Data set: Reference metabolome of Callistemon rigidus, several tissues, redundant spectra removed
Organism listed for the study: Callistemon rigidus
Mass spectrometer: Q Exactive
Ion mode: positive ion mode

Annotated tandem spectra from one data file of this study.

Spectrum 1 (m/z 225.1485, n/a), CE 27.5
79.0549,0.30 [C6H7+ (loss of C7H14O3)] 91.0548,0.47 [C7H7+ (loss of C6H14O3)] 93.0704,1.00 [C7H9+ (loss of C6H12O3)] 95.0860,0.31 [C7H11+ (loss of C6H10O3)] 105.0702,0.41 [C8H9+ (loss of C5H12O3)] 107.0859,0.99 [C8H11+ (loss of C5H10O3)] 109.0652,0.27 [C7H9O+ (loss of C6H12O2)] 119.0857,0.64 [C9H11+ (loss of C4H10O3)]
121.0652,0.27 [C8H9O+ (loss of C5H12O2)] 121.1014,0.88 [C9H13+ (loss of C4H8O3)] 123.0807,0.63 [C8H11O+ (loss of C5H10O2)] 135.0806,0.64 [C9H11O+ (loss of C4H10O2)] 135.1169,0.61 [C10H15+ (loss of C3H6O3)] 137.0961,0.68 [C9H13O+ (loss of C4H8O2)] 147.0805,0.27 [C10H11O+ (loss of C3H10O2)] 163.1117,0.41 [C11H15O+ (loss of C2H6O2)]
165.0911,0.75 [C10H13O2+ (loss of C3H8O)] 181.1223,0.47 [C11H17O2+ (loss of C2H4O)]
Annotation: C13H21O3+; most likely C13H20O3 as [M+H]+. No structure assigned. Estimated probability 0.80.

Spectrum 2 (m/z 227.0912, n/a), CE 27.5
67.0550,0.13 [C5H7+ (loss of C6H8O5)] 79.0549,0.16 [C6H7+ (loss of C5H8O5)] 85.0654,0.30 [C5H9O+ (loss of C6H6O4)] 91.0547,0.14 [C7H7+ (loss of C4H8O5)] 93.0704,0.16 [C7H9+ (loss of C4H6O5)] 121.0650,0.22 [C8H9O+ (loss of C3H6O4)] 131.0856,0.22 [C10H11+ (loss of CH4O5)] 149.0597,0.13 [C9H9O2+ (loss of C2H6O3)]
149.0961,0.20 [C10H13O+ (loss of CH2O4)] 166.0624,0.13 [C9H10O3+•] 167.0703,1.00 [C9H11O3+ (loss of C2H4O2)] 167.1066,0.15 177.0547,0.21 [C10H9O3+ (loss of CH6O2)] 178.0624,0.29 [C10H10O3+•] 191.1066,0.16 195.0649,0.15 [C10H11O4+ (loss of CH4O)]
209.0807,0.28 [C11H13O4+ (loss of H2O)] 209.1164,0.15
Annotation: C11H15O5+; most likely C11H14O5 as [M+H]+. No structure assigned. Estimated probability 0.92.

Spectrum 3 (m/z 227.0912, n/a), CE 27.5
71.0499,0.19 [C4H7O+ (loss of C7H8O4)] 91.0548,0.18 [C7H7+ (loss of C4H8O5)] 93.0704,0.26 [C7H9+ (loss of C4H6O5)] 95.0496,0.35 [C6H7O+ (loss of C5H8O4)] 95.0860,0.16 [C7H11+ (loss of C4H4O5)] 99.0445,0.22 [C5H7O2+ (loss of C6H8O3)] 107.0859,0.18 [C8H11+ (loss of C3H4O5)] 121.0650,0.40 [C8H9O+ (loss of C3H6O4)]
123.0442,0.16 [C7H7O2+ (loss of C4H8O3)] 148.0519,0.35 [C9H8O2+•] 149.0598,0.31 [C9H9O2+ (loss of C2H6O3)] 167.0703,0.76 [C9H11O3+ (loss of C2H4O2)] 169.0859,0.24 [C9H13O3+ (loss of C2H2O2)] 177.0545,0.25 [C10H9O3+ (loss of CH6O2)] 194.0573,0.36 [C10H10O4+•] 195.0651,0.62 [C10H11O4+ (loss of CH4O)]
209.0807,1.00 [C11H13O4+ (loss of H2O)] 227.0907,0.16 [C11H15O5+ (precursor)]
Annotation: C11H15O5+; most likely C11H14O5 as [M+H]+. No structure assigned. Estimated probability 0.93.

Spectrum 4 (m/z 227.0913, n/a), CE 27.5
67.0550,0.07 [C5H7+ (loss of C6H8O5)] 79.0549,0.08 [C6H7+ (loss of C5H8O5)] 85.0654,0.21 [C5H9O+ (loss of C6H6O4)] 91.0548,0.08 [C7H7+ (loss of C4H8O5)] 93.0704,0.09 [C7H9+ (loss of C4H6O5)] 100.1125,0.10 107.0495,0.07 [C7H7O+ (loss of C4H8O4)] 107.0859,0.08 [C8H11+ (loss of C3H4O5)]
121.0650,0.12 [C8H9O+ (loss of C3H6O4)] 131.0857,0.14 [C10H11+ (loss of CH4O5)] 145.1013,0.07 149.0598,0.09 [C9H9O2+ (loss of C2H6O3)] 149.0961,0.14 [C10H13O+ (loss of CH2O4)] 167.0703,1.00 [C9H11O3+ (loss of C2H4O2)] 167.1067,0.07 177.0548,0.12 [C10H9O3+ (loss of CH6O2)]
191.1066,0.12 209.1171,0.11
Annotation: C11H15O5+; most likely C11H14O5 as [M+H]+. No structure assigned. Estimated probability 0.83.

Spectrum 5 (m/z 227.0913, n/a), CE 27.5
91.0548,0.08 [C7H7+ (loss of C4H8O5)] 93.0704,0.04 103.0546,0.07 [C8H7+ (loss of C3H8O5)] 106.0417,0.03 107.0496,0.05 [C7H7O+ (loss of C4H8O4)] 121.0650,0.13 [C8H9O+ (loss of C3H6O4)] 123.0443,0.08 [C7H7O2+ (loss of C4H8O3)] 124.0518,0.03
131.0493,0.06 [C9H7O+ (loss of C2H8O4)] 137.0597,0.09 [C8H9O2+ (loss of C3H6O3)] 140.0468,0.04 149.0598,0.13 [C9H9O2+ (loss of C2H6O3)] 156.0334,0.05 159.0442,0.04 167.0703,1.00 [C9H11O3+ (loss of C2H4O2)] 177.0547,0.24 [C10H9O3+ (loss of CH6O2)]
186.0438,0.05 209.0809,0.06 [C11H13O4+ (loss of H2O)]
Annotation: C11H15O5+; most likely C11H14O5 as [M+H]+. No structure assigned. Estimated probability 0.95.

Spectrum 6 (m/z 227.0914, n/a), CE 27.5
78.0470,0.03 91.0549,0.06 [C7H7+ (loss of C4H8O5)] 93.0704,0.04 103.0547,0.07 [C8H7+ (loss of C3H8O5)] 106.0418,0.03 107.0495,0.04 [C7H7O+ (loss of C4H8O4)] 121.0650,0.12 [C8H9O+ (loss of C3H6O4)] 123.0443,0.09 [C7H7O2+ (loss of C4H8O3)]
131.0493,0.07 [C9H7O+ (loss of C2H8O4)] 137.0598,0.09 [C8H9O2+ (loss of C3H6O3)] 140.0467,0.03 149.0598,0.14 [C9H9O2+ (loss of C2H6O3)] 156.0333,0.03 159.0442,0.04 [C10H7O2+ (loss of CH8O3)] 167.0704,1.00 [C9H11O3+ (loss of C2H4O2)] 177.0547,0.25 [C10H9O3+ (loss of CH6O2)]
186.0438,0.04 209.0809,0.06 [C11H13O4+ (loss of H2O)]
Annotation: C11H15O5+; most likely C11H14O5 as [M+H]+. No structure assigned. Estimated probability 0.95.

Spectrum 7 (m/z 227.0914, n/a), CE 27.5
78.0472,0.03 79.0550,0.03 91.0548,0.08 [C7H7+ (loss of C4H8O5)] 93.0705,0.04 [C7H9+ (loss of C4H6O5)] 103.0547,0.07 [C8H7+ (loss of C3H8O5)] 106.0417,0.03 107.0497,0.05 [C7H7O+ (loss of C4H8O4)] 121.0650,0.13 [C8H9O+ (loss of C3H6O4)]
123.0443,0.09 [C7H7O2+ (loss of C4H8O3)] 124.0521,0.03 131.0494,0.06 [C9H7O+ (loss of C2H8O4)] 137.0598,0.10 [C8H9O2+ (loss of C3H6O3)] 140.0467,0.03 149.0598,0.15 [C9H9O2+ (loss of C2H6O3)] 159.0441,0.05 [C10H7O2+ (loss of CH8O3)] 167.0704,1.00 [C9H11O3+ (loss of C2H4O2)]
177.0547,0.26 [C10H9O3+ (loss of CH6O2)] 209.0807,0.05 [C11H13O4+ (loss of H2O)]
Annotation: C11H15O5+; most likely C11H14O5 as [M+H]+. No structure assigned. Estimated probability 0.96.

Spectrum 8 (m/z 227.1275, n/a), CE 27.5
67.0550,0.27 71.0499,0.17 79.0548,0.27 [C6H7+ (loss of C6H12O4)] 85.0654,1.00 [C5H9O+ (loss of C7H10O3)] 91.0547,0.18 [C7H7+ (loss of C5H12O4)] 93.0704,0.22 [C7H9+ (loss of C5H10O4)] 105.0703,0.16 [C8H9+ (loss of C4H10O4)] 107.0859,0.28 [C8H11+ (loss of C4H8O4)]
119.0857,0.19 [C9H11+ (loss of C3H8O4)] 121.1013,0.21 [C9H13+ (loss of C3H6O4)] 131.0856,0.71 [C10H11+ (loss of C2H8O4)] 145.1012,0.32 [C11H13+ (loss of CH6O4)] 149.0961,0.70 [C10H13O+ (loss of C2H6O3)] 163.1116,0.28 [C11H15O+ (loss of CH2O2 + H2O)] 167.1067,0.33 [C10H15O2+ (loss of C2H4O2)] 191.1065,0.55 [C12H15O2+ (loss of 2 H2O)]
209.1172,0.43 [C12H17O3+ (loss of H2O)] 227.1271,0.17 [C12H19O4+ (precursor)]
Annotation: Formula C12H18O4, ion [M+H]+. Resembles 12-hydroxyjasmonic acid (O=C(O)CC1CCC(=O)C1CC=CCCO) but not peak for peak; possibly an isomer. Compound class: Lipids and lipid-like molecules > Fatty Acyls.
